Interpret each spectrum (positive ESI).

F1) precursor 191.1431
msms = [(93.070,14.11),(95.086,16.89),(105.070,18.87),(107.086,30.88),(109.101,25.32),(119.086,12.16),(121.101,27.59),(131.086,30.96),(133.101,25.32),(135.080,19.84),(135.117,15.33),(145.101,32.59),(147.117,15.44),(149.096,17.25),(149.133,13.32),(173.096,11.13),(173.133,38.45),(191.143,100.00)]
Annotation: Composition C13H19O+; not identified further. Observed at 228 s.
Fragment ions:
  191.143 C13H19O+ (precursor)
  173.133 C13H17+ loss of H2O
  149.133 C11H17+ loss of C2H2O
  149.096 C10H13O+ loss of C3H6
  135.080 C9H11O+ loss of C4H8
  131.086 C10H11+ loss of C3H8O
  119.086 C9H11+ loss of C4H8O
  109.101 C8H13+ loss of C5H6O
  107.086 C8H11+ loss of C5H8O
  105.070 C8H9+ loss of C5H10O
  95.086 C7H11+ loss of C6H8O
  93.070 C7H9+ loss of C6H10O

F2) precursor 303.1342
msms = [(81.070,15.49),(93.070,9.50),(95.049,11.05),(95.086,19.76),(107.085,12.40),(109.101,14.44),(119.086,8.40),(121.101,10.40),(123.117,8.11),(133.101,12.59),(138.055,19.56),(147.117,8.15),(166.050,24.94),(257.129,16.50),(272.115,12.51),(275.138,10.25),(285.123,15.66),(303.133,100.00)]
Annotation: Ion formula probably C16H19N2O4+. Observed at 228 s.
Fragment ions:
  303.133 C16H19N2O4+ (precursor)
  285.123 C16H17N2O3+ loss of H2O
  275.138 C15H19N2O3+ loss of CO
  272.115 C15H16N2O3+•
  257.129 C15H17N2O2+ loss of CH2O2
  166.050 C8H8NO3+ loss of C8H11NO
  138.055 C7H8NO2+ loss of C9H11NO2
  123.117 C9H15+ loss of C7H4N2O4
  119.086 C9H11+ loss of C7H8N2O4
  109.101 C8H13+ loss of C8H6N2O4
  107.085 C8H11+ loss of C8H8N2O4
  95.086 C7H11+
  95.049 C6H7O+
  93.070 C7H9+
  81.070 C6H9+

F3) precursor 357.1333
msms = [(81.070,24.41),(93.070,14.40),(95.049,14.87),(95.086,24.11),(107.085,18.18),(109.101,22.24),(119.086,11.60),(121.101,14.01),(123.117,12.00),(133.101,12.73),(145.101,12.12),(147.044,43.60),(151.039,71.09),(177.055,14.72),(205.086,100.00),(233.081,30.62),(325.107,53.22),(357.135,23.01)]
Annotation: Composition C20H21O6+; not identified further. Observed at 230 s.
Fragment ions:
  357.135 C20H21O6+ (precursor)
  325.107 C19H17O5+ loss of CH4O
  233.081 C13H13O4+ loss of C7H8O2
  205.086 C12H13O3+ loss of C8H8O3
  177.055 C10H9O3+ loss of C10H12O3
  151.039 C8H7O3+
  147.044 C9H7O2+
  123.117 C9H15+
  119.086 C9H11+
  109.101 C8H13+
  107.085 C8H11+
  95.086 C7H11+
  95.049 C6H7O+
  93.070 C7H9+
  81.070 C6H9+

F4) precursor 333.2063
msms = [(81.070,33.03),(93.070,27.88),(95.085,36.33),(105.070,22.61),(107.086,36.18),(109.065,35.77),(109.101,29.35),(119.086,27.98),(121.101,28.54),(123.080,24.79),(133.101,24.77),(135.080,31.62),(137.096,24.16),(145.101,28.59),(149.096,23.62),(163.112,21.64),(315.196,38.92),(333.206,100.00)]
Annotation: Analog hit: a known compound | CC(C(=O)O)C1CCC2(C)C3C(=O)C=C4C(CCC(=O)C4(C)C)C3(C)CCC12C | [M+H]+ | delta -68.0626 | -C5H8. Ion C20H29O4+, neutral C20H28O4. Treat the relationship as a lead only. Observed at 231 s.
Fragment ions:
  333.206 C20H29O4+ (precursor)
  315.196 C20H27O3+ loss of H2O
  163.112 C11H15O+ loss of C9H14O3
  149.096 C10H13O+ loss of C10H16O3
  137.096 C9H13O+ loss of C11H16O3
  135.080 C9H11O+ loss of C11H18O3
  123.080 C8H11O+
  119.086 C9H11+
  109.101 C8H13+
  109.065 C7H9O+
  107.086 C8H11+
  105.070 C8H9+
  95.085 C7H11+
  93.070 C7H9+
  81.070 C6H9+

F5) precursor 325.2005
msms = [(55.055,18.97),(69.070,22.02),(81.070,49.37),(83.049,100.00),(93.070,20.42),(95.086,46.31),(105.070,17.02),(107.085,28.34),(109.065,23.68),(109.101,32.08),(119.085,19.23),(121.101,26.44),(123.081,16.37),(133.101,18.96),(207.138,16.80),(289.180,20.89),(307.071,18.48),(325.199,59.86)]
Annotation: Composition C18H29O5+; not identified further. Observed at 232 s.
Fragment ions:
  325.199 C18H29O5+ (precursor)
  289.180 C18H25O3+ loss of 2 H2O
  207.138 C13H19O2+ loss of C5H10O3
  123.081 C8H11O+
  119.085 C9H11+
  109.101 C8H13+
  109.065 C7H9O+
  107.085 C8H11+
  105.070 C8H9+
  95.086 C7H11+
  93.070 C7H9+
  83.049 C5H7O+
  81.070 C6H9+
  69.070 C5H9+
  55.055 C4H7+

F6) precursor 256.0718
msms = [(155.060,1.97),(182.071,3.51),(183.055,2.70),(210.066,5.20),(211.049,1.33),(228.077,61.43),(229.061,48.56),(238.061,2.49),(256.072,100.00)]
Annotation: Ion C13H10N3O3+, likely [M+H]+ of C13H9N3O3; structure open. Observed at 233 s.
Structure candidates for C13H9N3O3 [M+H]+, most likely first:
  1-carbamoyl-9H-pyrido[3,4-b]indole-3-carboxylic acid, NC(=O)c1nc(C(=O)O)cc2c1[nH]c1ccccc12 0.48
  none of these 0.52
Fragment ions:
  256.072 C13H10N3O3+ (precursor)
  238.061 C13H8N3O2+ loss of H2O
  229.061 C12H9N2O3+ loss of HCN
  228.077 C12H10N3O2+ loss of CO
  210.066 C12H8N3O+ loss of CH2O2
  183.055 C11H7N2O+ loss of C2H3NO2
  182.071 C11H8N3+ loss of C2H2O3

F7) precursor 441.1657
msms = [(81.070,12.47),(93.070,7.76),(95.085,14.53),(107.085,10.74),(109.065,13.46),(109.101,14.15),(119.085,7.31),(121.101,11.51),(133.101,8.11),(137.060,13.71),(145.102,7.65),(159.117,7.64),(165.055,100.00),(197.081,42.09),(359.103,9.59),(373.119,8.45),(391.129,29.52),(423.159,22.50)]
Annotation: Ion formula probably C23H25N2O7+. Observed at 233 s.
Fragment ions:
  391.129 C22H19N2O5+ loss of CH6O2
  373.119 C22H17N2O4+ loss of CH8O3
  359.103 C21H15N2O4+ loss of C2H10O3
  197.081 C10H13O4+
  165.055 C9H9O3+
  159.117 C12H15+
  137.060 C8H9O2+
  119.085 C9H11+
  109.101 C8H13+
  109.065 C7H9O+
  107.085 C8H11+
  95.085 C7H11+
  93.070 C7H9+
  81.070 C6H9+

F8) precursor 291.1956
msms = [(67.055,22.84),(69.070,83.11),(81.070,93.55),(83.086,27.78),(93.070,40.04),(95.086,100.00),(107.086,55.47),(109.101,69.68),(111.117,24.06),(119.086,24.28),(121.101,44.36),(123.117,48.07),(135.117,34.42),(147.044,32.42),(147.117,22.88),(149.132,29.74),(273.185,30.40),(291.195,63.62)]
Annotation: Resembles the [M+H]+ spectrum of FA 18:4 (m/z 277.2162); the precursor differs by +O -H2. Ion C18H27O3+, neutral C18H26O3. Likely change: CH2 oxidized to a carbonyl. The formula is firmer than the structure. Observed at 234 s.
Fragment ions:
  291.195 C18H27O3+ (precursor)
  273.185 C18H25O2+ loss of H2O
  149.132 C11H17+ loss of C7H10O3
  123.117 C9H15+ loss of C9H12O3
  119.086 C9H11+ loss of C9H16O3
  109.101 C8H13+ loss of C10H14O3
  107.086 C8H11+ loss of C10H16O3
  95.086 C7H11+ loss of C11H16O3
  93.070 C7H9+ loss of C11H18O3
  83.086 C6H11+
  81.070 C6H9+
  69.070 C5H9+
  67.055 C5H7+

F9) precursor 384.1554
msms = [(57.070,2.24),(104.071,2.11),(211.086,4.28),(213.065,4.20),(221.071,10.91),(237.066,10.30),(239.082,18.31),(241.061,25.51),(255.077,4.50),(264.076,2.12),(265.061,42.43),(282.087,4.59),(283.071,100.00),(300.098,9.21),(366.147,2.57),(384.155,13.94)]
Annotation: Ion C20H22N3O5+, likely [M+H]+ of C20H21N3O5; structure open. Observed at 234 s.
Fragment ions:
  384.155 C20H22N3O5+ (precursor)
  300.098 C15H14N3O4+ loss of C5H8O
  283.071 C15H11N2O4+ loss of C5H11NO
  282.087 C15H12N3O3+ loss of C5H10O2
  265.061 C15H9N2O3+ loss of C5H13NO2
  255.077 C14H11N2O3+ loss of C6H11NO2
  241.061 C13H9N2O3+ loss of C7H13NO2
  239.082 C14H11N2O2+ loss of C6H11NO3
  237.066 C14H9N2O2+ loss of C6H13NO3
  221.071 C14H9N2O+ loss of C6H13NO4
  213.065 C12H9N2O2+ loss of C8H13NO3
  211.086 C13H11N2O+ loss of C7H11NO4

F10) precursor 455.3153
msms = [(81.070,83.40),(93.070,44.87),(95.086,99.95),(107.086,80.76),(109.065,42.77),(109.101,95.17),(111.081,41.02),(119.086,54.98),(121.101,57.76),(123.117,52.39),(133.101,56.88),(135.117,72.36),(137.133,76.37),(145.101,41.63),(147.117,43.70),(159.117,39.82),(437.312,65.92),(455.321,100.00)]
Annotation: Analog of 11-Keto-beta-boswellic acid (CC1CCC2(C)CCC3(C)C(=CC(=O)C4C5(C)CCC(O)C(C)(C(=O)O)C5CCC43C)C2C1C); mass difference -16.0313, -CH4. Ion C29H43O4+, neutral C29H42O4. The link is tentative. Observed at 235 s.
Fragment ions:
  159.117 C12H15+
  137.133 C10H17+
  123.117 C9H15+
  119.086 C9H11+
  109.101 C8H13+
  109.065 C7H9O+
  107.086 C8H11+
  95.086 C7H11+
  93.070 C7H9+
  81.070 C6H9+

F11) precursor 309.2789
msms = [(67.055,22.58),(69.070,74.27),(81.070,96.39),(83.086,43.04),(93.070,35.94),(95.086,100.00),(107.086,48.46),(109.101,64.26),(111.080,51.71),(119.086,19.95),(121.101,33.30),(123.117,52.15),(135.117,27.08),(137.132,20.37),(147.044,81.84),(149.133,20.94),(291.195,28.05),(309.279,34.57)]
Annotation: Composition C20H37O2+; not identified further. Observed at 236 s.
Fragment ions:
  309.279 C20H37O2+ (precursor)
  149.133 C11H17+ loss of C9H20O2
  137.132 C10H17+ loss of C10H20O2
  123.117 C9H15+ loss of C11H22O2
  119.086 C9H11+ loss of C11H26O2
  111.080 C7H11O+ loss of C13H26O
  109.101 C8H13+
  107.086 C8H11+
  95.086 C7H11+
  93.070 C7H9+
  83.086 C6H11+
  81.070 C6H9+
  69.070 C5H9+
  67.055 C5H7+

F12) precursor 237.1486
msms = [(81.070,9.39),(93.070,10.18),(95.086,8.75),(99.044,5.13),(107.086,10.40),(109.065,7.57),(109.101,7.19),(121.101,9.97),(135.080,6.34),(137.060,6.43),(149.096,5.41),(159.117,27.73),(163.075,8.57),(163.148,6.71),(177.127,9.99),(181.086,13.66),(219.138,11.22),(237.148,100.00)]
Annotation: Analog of Walleminone (C=C1CC(O)C(O)C(C)C(=O)CC2C1CC2(C)C); mass difference -16.0313, -CH4. Likely C14H20O3, observed as [M+H]+. The formula is firmer than the structure. Observed at 237 s.
Fragment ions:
  237.148 C14H21O3+ (precursor)
  219.138 C14H19O2+ loss of H2O
  181.086 C10H13O3+ loss of C4H8
  177.127 C12H17O+ loss of C2H4O2
  163.075 C10H11O2+ loss of C4H10O
  159.117 C12H15+ loss of C2H6O3
  149.096 C10H13O+ loss of C4H8O2
  137.060 C8H9O2+ loss of C6H12O
  135.080 C9H11O+ loss of C5H10O2
  109.101 C8H13+ loss of C6H8O3
  109.065 C7H9O+ loss of C7H12O2
  107.086 C8H11+ loss of C6H10O3
  95.086 C7H11+ loss of C7H10O3
  93.070 C7H9+ loss of C7H12O3
  81.070 C6H9+ loss of C8H12O3

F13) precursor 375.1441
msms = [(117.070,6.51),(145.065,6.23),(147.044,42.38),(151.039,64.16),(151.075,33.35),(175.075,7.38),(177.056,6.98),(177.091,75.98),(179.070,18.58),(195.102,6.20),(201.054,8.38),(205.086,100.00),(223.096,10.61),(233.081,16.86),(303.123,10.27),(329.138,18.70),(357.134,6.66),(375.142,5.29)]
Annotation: Ion C20H23O7+, likely [M+H]+ of C20H22O7; structure open. Observed at 238 s.
Fragment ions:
  375.142 C20H23O7+ (precursor)
  357.134 C20H21O6+ loss of H2O
  329.138 C19H21O5+ loss of CH2O2
  303.123 C17H19O5+ loss of C3H4O2
  233.081 C13H13O4+ loss of C7H10O3
  223.096 C12H15O4+ loss of C8H8O3
  205.086 C12H13O3+ loss of C8H10O4
  201.054 C12H9O3+ loss of C8H14O4
  195.102 C11H15O3+ loss of C9H8O4
  179.070 C10H11O3+ loss of C10H12O4
  177.091 C11H13O2+ loss of C9H10O5
  175.075 C11H11O2+
  151.075 C9H11O2+
  151.039 C8H7O3+
  147.044 C9H7O2+
  145.065 C10H9O+
  117.070 C9H9+

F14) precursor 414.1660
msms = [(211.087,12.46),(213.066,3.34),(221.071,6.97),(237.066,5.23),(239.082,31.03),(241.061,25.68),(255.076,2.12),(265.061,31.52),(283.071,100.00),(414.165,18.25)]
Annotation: Ion C21H24N3O6+, likely [M+H]+ of C21H23N3O6; structure open. Class: Harmala alkaloids. Observed at 238 s.
Structure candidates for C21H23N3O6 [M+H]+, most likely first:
  CC(C)CC(NC(=O)CC(O)c1nc(C(=O)O)cc2c1[nH]c1ccccc12)C(=O)O (in silico) 0.15
  CCC(C)C(NC(=O)CC(O)c1nc(C(=O)O)cc2c1[nH]c1ccccc12)C(=O)O (in silico) 0.03
  none of these 0.82
Fragment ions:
  414.165 C21H24N3O6+ (precursor)
  283.071 C15H11N2O4+ loss of C6H13NO2
  265.061 C15H9N2O3+ loss of C6H15NO3
  241.061 C13H9N2O3+ loss of C8H15NO3
  239.082 C14H11N2O2+ loss of C7H13NO4
  237.066 C14H9N2O2+ loss of C7H15NO4
  221.071 C14H9N2O+ loss of C7H15NO5
  211.087 C13H11N2O+

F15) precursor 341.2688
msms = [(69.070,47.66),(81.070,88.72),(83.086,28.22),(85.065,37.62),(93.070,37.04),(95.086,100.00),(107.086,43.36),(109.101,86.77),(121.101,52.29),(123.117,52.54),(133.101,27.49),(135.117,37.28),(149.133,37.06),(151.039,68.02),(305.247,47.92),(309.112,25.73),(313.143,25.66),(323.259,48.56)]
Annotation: Level 3: related to FA 18:2;O, with +C2H4O (+44.0262 Da). Formula C20H36O4, [M+H]+. The scaffold is a hypothesis. Observed at 239 s.
Fragment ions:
  305.247 C20H33O2+ loss of 2 H2O
  149.133 C11H17+ loss of C9H20O4
  123.117 C9H15+
  109.101 C8H13+
  107.086 C8H11+
  95.086 C7H11+
  93.070 C7H9+
  85.065 C5H9O+
  83.086 C6H11+
  81.070 C6H9+
  69.070 C5H9+

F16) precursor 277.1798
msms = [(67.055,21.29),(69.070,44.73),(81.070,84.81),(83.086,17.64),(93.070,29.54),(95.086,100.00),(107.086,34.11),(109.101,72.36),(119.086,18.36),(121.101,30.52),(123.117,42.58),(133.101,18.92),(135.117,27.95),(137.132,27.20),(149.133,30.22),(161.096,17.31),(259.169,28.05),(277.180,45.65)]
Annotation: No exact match. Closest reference: FA 18:2;O3 ([M+H-2H2O]+ 293.2111), shifted by -16.0313 (-CH4). That gives C17H25O3+. Treat the relationship as a lead only. Observed at 240 s.
Fragment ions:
  277.180 C17H25O3+ (precursor)
  259.169 C17H23O2+ loss of H2O
  149.133 C11H17+ loss of C6H8O3
  123.117 C9H15+ loss of C8H10O3
  119.086 C9H11+ loss of C8H14O3
  109.101 C8H13+ loss of C9H12O3
  107.086 C8H11+ loss of C9H14O3
  95.086 C7H11+ loss of C10H14O3
  93.070 C7H9+ loss of C10H16O3
  83.086 C6H11+ loss of C11H14O3
  81.070 C6H9+ loss of C11H16O3
  69.070 C5H9+
  67.055 C5H7+

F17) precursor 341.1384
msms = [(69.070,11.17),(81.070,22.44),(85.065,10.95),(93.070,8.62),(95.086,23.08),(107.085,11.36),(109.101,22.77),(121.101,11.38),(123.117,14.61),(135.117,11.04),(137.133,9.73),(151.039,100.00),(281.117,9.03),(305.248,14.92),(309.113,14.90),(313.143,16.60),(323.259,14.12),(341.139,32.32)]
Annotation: Composition C20H21O5+; not identified further. Observed at 241 s.
Fragment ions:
  341.139 C20H21O5+ (precursor)
  313.143 C19H21O4+ loss of CO
  309.113 C19H17O4+ loss of CH4O
  281.117 C18H17O3+ loss of C2H4O2
  151.039 C8H7O3+ loss of C12H14O2
  123.117 C9H15+
  109.101 C8H13+
  107.085 C8H11+
  95.086 C7H11+
  93.070 C7H9+
  85.065 C5H9O+
  81.070 C6H9+
  69.070 C5H9+

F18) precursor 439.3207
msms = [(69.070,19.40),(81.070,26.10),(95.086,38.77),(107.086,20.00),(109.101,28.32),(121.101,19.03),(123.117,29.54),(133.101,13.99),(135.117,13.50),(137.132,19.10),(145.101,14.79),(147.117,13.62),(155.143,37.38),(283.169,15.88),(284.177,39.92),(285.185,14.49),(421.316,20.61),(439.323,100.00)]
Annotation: Composition C29H43O3+; not identified further. Observed at 241 s.
Fragment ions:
  439.323 C29H43O3+ (precursor)
  285.185 C19H25O2+ loss of C10H18O
  284.177 C19H24O2+•
  283.169 C19H23O2+ loss of C10H20O
  155.143 C10H19O+
  137.132 C10H17+
  123.117 C9H15+
  109.101 C8H13+
  107.086 C8H11+
  95.086 C7H11+
  81.070 C6H9+
  69.070 C5H9+

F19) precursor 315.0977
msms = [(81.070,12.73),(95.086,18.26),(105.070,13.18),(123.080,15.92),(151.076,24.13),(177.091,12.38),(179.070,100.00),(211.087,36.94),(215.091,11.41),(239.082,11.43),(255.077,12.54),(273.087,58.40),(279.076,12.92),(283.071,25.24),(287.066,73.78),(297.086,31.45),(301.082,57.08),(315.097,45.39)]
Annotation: Ion C16H15N2O5+, likely [M+H]+ of C16H14N2O5; structure open. Observed at 242 s.
Fragment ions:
  315.097 C16H15N2O5+ (precursor)
  301.082 C15H13N2O5+ loss of CH2
  297.086 C16H13N2O4+ loss of H2O
  287.066 C14H11N2O5+ loss of C2H4
  283.071 C15H11N2O4+ loss of CH4O
  279.076 C16H11N2O3+ loss of 2 H2O
  273.087 C14H13N2O4+ loss of C2H2O
  255.077 C14H11N2O3+ loss of C2H4O2
  239.082 C14H11N2O2+ loss of C2H4O3
  211.087 C13H11N2O+ loss of C3H4O4
  179.070 C10H11O3+ loss of C6H4N2O2
  151.076 C9H11O2+ loss of C7H4N2O3
  123.080 C8H11O+ loss of C8H4N2O4
  105.070 C8H9+
  81.070 C6H9+

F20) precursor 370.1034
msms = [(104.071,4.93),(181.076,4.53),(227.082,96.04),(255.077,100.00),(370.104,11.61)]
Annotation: Ion C18H16N3O6+, likely [M+H]+ of C18H15N3O6; structure open. Class: Carboxylic acids and derivatives. Observed at 244 s.
Structure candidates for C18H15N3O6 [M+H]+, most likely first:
  CC(=O)c1nc(C(=O)NC(CC(=O)O)C(=O)O)cc2c1[nH]c1ccccc12 (in silico) 0.21
  none of these 0.79
Fragment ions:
  370.104 C18H16N3O6+ (precursor)
  255.077 C14H11N2O3+ loss of C4H5NO3
  227.082 C13H11N2O2+ loss of C5H5NO4
  181.076 C12H9N2+ loss of C6H7NO6

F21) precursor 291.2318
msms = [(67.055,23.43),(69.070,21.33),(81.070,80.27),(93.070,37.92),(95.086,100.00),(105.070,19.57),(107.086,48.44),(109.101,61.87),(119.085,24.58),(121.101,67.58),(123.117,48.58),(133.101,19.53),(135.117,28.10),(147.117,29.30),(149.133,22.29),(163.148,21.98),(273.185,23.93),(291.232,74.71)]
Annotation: Composition C19H31O2+; not identified further. Observed at 245 s.
Fragment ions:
  291.232 C19H31O2+ (precursor)
  163.148 C12H19+ loss of C7H12O2
  149.133 C11H17+ loss of C8H14O2
  123.117 C9H15+ loss of C10H16O2
  119.085 C9H11+ loss of C10H20O2
  109.101 C8H13+ loss of C11H18O2
  107.086 C8H11+ loss of C11H20O2
  105.070 C8H9+ loss of C11H22O2
  95.086 C7H11+ loss of C12H20O2
  93.070 C7H9+ loss of C12H22O2
  81.070 C6H9+
  69.070 C5H9+
  67.055 C5H7+

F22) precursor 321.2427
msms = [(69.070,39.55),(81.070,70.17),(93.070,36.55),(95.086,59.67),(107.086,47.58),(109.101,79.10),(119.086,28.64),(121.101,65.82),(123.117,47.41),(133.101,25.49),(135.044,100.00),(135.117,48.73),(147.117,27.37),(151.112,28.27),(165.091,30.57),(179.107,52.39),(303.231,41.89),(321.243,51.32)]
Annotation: Composition C20H33O3+; not identified further. Observed at 245 s.
Fragment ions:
  321.243 C20H33O3+ (precursor)
  303.231 C20H31O2+ loss of H2O
  179.107 C11H15O2+ loss of C9H18O
  165.091 C10H13O2+ loss of C10H20O
  151.112 C10H15O+ loss of C10H18O2
  135.044 C8H7O2+ loss of C12H26O
  123.117 C9H15+ loss of C11H18O3
  119.086 C9H11+
  109.101 C8H13+
  107.086 C8H11+
  95.086 C7H11+
  93.070 C7H9+
  81.070 C6H9+
  69.070 C5H9+

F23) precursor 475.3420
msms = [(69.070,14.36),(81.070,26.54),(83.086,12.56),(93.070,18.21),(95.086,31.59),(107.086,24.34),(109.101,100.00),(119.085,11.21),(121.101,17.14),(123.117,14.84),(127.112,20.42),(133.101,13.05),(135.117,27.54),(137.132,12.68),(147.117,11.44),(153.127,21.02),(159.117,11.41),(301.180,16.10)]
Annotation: Composition C29H47O5+; not identified further. Observed at 245 s.
Fragment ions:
  301.180 C19H25O3+ loss of C10H22O2
  159.117 C12H15+
  153.127 C10H17O+
  137.132 C10H17+
  127.112 C8H15O+
  123.117 C9H15+
  119.085 C9H11+
  109.101 C8H13+
  107.086 C8H11+
  95.086 C7H11+
  93.070 C7H9+
  83.086 C6H11+
  81.070 C6H9+
  69.070 C5H9+

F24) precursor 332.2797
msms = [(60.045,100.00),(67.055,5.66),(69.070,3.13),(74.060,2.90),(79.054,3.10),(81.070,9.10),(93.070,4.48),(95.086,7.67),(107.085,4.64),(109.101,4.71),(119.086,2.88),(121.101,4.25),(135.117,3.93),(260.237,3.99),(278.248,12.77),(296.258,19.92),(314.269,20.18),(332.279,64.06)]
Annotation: Ion C18H38NO4+, likely [M+H]+ of C18H37NO4; structure open. Observed at 246 s.
Structure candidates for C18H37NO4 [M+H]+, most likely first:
  OCC(O)CCCCCCCCCCC1CCC(O)C(CO)N1 0.14
  none of these 0.86
Fragment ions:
  332.279 C18H38NO4+ (precursor)
  314.269 C18H36NO3+ loss of H2O
  296.258 C18H34NO2+ loss of 2 H2O
  278.248 C18H32NO+ loss of 3 H2O
  109.101 C8H13+
  107.085 C8H11+
  95.086 C7H11+
  93.070 C7H9+
  81.070 C6H9+
  67.055 C5H7+
  60.045 C2H6NO+

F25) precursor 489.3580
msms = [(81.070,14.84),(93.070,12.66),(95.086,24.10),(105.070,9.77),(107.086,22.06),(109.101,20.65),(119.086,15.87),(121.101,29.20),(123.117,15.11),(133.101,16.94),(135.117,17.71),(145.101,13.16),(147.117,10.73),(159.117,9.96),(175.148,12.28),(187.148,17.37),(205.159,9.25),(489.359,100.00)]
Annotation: Composition C30H49O5+; not identified further. Class: Prenol lipids. Observed at 247 s.
Fragment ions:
  489.359 C30H49O5+ (precursor)
  205.159 C14H21O+
  187.148 C14H19+
  175.148 C13H19+
  159.117 C12H15+
  123.117 C9H15+
  119.086 C9H11+
  109.101 C8H13+
  107.086 C8H11+
  105.070 C8H9+
  95.086 C7H11+
  93.070 C7H9+
  81.070 C6H9+

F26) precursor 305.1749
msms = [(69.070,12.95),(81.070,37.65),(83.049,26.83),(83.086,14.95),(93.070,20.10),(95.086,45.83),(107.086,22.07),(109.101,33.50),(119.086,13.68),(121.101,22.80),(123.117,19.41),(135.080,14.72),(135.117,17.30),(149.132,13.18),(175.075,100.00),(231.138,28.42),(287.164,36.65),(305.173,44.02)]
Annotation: Composition C18H25O4+; not identified further. Observed at 248 s.
Fragment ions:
  305.173 C18H25O4+ (precursor)
  287.164 C18H23O3+ loss of H2O
  231.138 C15H19O2+ loss of C3H6O2
  175.075 C11H11O2+ loss of C7H14O2
  149.132 C11H17+ loss of C7H8O4
  135.080 C9H11O+ loss of C9H14O3
  123.117 C9H15+ loss of C9H10O4
  119.086 C9H11+ loss of C9H14O4
  109.101 C8H13+ loss of C10H12O4
  107.086 C8H11+ loss of C10H14O4
  95.086 C7H11+
  93.070 C7H9+
  83.086 C6H11+
  83.049 C5H7O+
  81.070 C6H9+
  69.070 C5H9+

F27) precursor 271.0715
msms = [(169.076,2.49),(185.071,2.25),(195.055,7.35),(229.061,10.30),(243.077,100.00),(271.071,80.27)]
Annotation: Ion C14H11N2O4+, likely [M+H]+ of C14H10N2O4; structure open. Observed at 249 s.
Structure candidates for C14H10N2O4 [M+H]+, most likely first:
  O=C(O)c1cc2c([nH]c3ccccc32)c(C(=O)CO)n1 (in silico) 0.21
  none of these 0.79
Fragment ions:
  271.071 C14H11N2O4+ (precursor)
  243.077 C13H11N2O3+ loss of CO
  229.061 C12H9N2O3+ loss of C2H2O
  195.055 C12H7N2O+ loss of C2H4O3

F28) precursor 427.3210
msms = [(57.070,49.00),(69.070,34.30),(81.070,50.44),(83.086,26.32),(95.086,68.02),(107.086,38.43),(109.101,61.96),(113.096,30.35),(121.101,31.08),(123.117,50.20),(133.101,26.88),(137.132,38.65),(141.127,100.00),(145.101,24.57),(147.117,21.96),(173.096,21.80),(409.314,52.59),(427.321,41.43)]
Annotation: Composition C28H43O3+; not identified further. Observed at 249 s.
Fragment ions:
  427.321 C28H43O3+ (precursor)
  173.096 C12H13O+
  141.127 C9H17O+
  137.132 C10H17+
  123.117 C9H15+
  113.096 C7H13O+
  109.101 C8H13+
  107.086 C8H11+
  95.086 C7H11+
  83.086 C6H11+
  81.070 C6H9+
  69.070 C5H9+
  57.070 C4H9+

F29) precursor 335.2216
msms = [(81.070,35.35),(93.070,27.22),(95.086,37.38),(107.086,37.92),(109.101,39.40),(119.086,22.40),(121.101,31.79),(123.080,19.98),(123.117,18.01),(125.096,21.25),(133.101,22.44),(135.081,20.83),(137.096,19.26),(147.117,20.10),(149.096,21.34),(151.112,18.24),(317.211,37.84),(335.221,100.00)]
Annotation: Composition C20H31O4+; not identified further. Observed at 250 s.
Fragment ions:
  335.221 C20H31O4+ (precursor)
  317.211 C20H29O3+ loss of H2O
  151.112 C10H15O+ loss of C10H16O3
  149.096 C10H13O+ loss of C10H18O3
  137.096 C9H13O+ loss of C11H18O3
  135.081 C9H11O+
  125.096 C8H13O+
  123.117 C9H15+
  123.080 C8H11O+
  119.086 C9H11+
  109.101 C8H13+
  107.086 C8H11+
  95.086 C7H11+
  93.070 C7H9+
  81.070 C6H9+

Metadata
Source given for the study: environmental samples
Instrument: Q Exactive
Method: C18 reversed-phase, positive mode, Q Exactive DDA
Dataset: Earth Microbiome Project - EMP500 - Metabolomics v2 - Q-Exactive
